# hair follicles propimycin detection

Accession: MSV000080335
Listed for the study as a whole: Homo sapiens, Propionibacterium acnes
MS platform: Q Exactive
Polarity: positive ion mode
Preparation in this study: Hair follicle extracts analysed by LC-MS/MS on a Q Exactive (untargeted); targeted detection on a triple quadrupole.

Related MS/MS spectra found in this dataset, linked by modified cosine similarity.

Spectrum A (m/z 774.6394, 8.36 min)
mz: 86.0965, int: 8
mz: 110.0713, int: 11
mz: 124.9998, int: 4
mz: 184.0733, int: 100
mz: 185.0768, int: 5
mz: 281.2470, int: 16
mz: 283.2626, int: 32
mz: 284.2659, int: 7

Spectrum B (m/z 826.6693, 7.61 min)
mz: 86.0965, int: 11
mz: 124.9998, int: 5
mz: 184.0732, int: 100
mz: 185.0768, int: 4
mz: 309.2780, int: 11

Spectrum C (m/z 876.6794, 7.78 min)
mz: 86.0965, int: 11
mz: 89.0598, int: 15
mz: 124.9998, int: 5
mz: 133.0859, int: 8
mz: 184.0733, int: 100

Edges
C vs B: delta m/z 50.0101, +C4H2
B vs A: delta m/z 52.0299, +C4H4

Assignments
B: ether phosphatidylcholine; PC O-40:3; C48H92NO7P; [M+H]+. Sum composition; the individual chains are not resolved.
C: Level 3: PC O-44:6 | C52H94NO7P | [M+H]+.
A: Lipid: PC O-36:1 (C44H88NO7P, [M+H]+).
